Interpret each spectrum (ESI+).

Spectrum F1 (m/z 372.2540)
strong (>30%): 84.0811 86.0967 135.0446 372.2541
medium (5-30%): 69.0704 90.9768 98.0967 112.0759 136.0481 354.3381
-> Level 3: related to the [M+H]+ ion of Piperolein B, O=C(CCCCCCC=Cc1ccc2c(c1)OCO2)N1CCCCC1, with +C2H4 (+28.0313 Da). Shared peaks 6, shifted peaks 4. That gives C23H33NO3 ([M+H]+). The formula is firmer than the structure. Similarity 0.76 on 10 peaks. It comes off at 6.2 min.
Annotated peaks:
  69.0704 C5H9+
  84.0811 C5H10N+
  86.0967 C5H12N+
  98.0967 C6H12N+
  112.0759 C6H10NO+
  135.0446 C8H7O2+
  372.2541 C23H34NO3+ precursor

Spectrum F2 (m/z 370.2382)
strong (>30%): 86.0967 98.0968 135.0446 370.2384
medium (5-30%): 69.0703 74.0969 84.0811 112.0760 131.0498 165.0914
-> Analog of piperettine (O=C(CCCCC=Cc1ccc2c(c1)OCO2)N1CCCCC1); mass difference +54.0470, +C4H6. 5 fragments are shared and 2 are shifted. Ion C23H32NO3+, neutral C23H31NO3. The scaffold is a hypothesis. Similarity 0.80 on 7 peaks. It comes off at 6.0 min.
Annotated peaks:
  84.0811 C5H10N+
  86.0967 C5H12N+
  98.0968 C6H12N+
  112.0760 C6H10NO+
  135.0446 C8H7O2+
  370.2384 C23H32NO3+ precursor

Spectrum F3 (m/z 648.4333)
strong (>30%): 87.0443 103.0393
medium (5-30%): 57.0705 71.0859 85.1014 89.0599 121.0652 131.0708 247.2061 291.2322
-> Ion C33H62NO11+, likely [M+NH4]+ of C33H58O11; structure open. Class: Phenol ethers. Estimated probability 0.98. It comes off at 5.8 min.
Annotated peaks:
  57.0705 C4H9+
  71.0859 C5H11+
  85.1014 C6H13+
  87.0443 C4H7O2+
  89.0599 C4H9O2+
  103.0393 C4H7O3+
  121.0652 C8H9O+
  131.0708 C6H11O3+
  247.2061 C17H27O+
  291.2322 C19H31O2+
Ranked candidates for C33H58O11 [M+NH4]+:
  CCCCCCCCCc1ccc(OCCOCCOCCOCCOCCOCCOCCOCCOCC(=O)O)cc1 (in silico): 11%
  CCC(C)CCC(CC)c1ccc(OCCOCCOCCOCCOCCOCCOCCOCCOCC(=O)O)cc1: 5%
  something else: 84%

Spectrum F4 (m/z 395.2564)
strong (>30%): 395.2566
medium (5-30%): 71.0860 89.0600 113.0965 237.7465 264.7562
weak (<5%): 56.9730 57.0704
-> Ion formula C24H36NaO3+; adduct and structure open. Class: Steroids and steroid derivatives. This ion alone may not settle the call. Estimated probability 0.97. It comes off at 6.0 min.
Annotated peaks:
  57.0704 C4H9+
  71.0860 C5H11+
  113.0965 C7H13O+
  395.2566 C24H36NaO3+ precursor

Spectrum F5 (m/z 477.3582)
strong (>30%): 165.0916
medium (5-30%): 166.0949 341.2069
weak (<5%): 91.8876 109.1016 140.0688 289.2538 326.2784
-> Ion C29H49O5+, likely [M+H]+ of C29H48O5; structure open. Class: Prenol lipids. Estimated probability 0.95. It comes off at 5.8 min.
Annotated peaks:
  165.0916 C10H13O2+
Ranked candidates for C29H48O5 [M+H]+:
  Cc1c(C)c2c(c(C)c1O)CCC(C)(CCCC(C)CCCC(C)(O)CCCC(C)C(=O)O)O2 (in silico): 15%
  CC1=C(C)C(=O)C(CCC(C)(O)CCCC(C)CCCC(C)CCCC(C)C(=O)O)=C(C)C1=O: 7%
  something else: 78%

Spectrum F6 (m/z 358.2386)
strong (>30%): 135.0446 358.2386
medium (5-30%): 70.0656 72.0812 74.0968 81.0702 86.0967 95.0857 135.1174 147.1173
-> Ion formula C22H32NO3+; adduct and structure open. Class: Benzodioxoles. Estimated probability 1.00. It comes off at 5.9 min.
Annotated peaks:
  70.0656 C4H8N+
  72.0812 C4H10N+
  74.0968 C4H12N+
  81.0702 C6H9+
  86.0967 C5H12N+
  95.0857 C7H11+
  135.0446 C8H7O2+
  135.1174 C10H15+
  147.1173 C11H15+
  358.2386 C22H32NO3+ precursor

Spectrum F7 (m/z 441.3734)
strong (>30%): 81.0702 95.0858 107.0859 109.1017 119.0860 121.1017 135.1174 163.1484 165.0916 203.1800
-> Ion formula C30H49O2+; adduct and structure open. Class: Prenol lipids. Estimated probability 1.00. It comes off at 6.0 min.
Annotated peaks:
  81.0702 C6H9+
  95.0858 C7H11+
  107.0859 C8H11+
  109.1017 C8H13+
  119.0860 C9H11+
  121.1017 C9H13+
  135.1174 C10H15+
  163.1484 C12H19+
  165.0916 C10H13O2+
  203.1800 C15H23+

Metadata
Species: Homo sapiens
Acquired on: Q Exactive
Preparation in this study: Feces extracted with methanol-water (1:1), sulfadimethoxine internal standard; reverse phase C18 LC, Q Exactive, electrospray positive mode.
Material: feces
Method: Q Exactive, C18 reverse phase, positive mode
Treatment: vegan diet
Material form: aqueous
Extract: methanol-water (1:1)
Study: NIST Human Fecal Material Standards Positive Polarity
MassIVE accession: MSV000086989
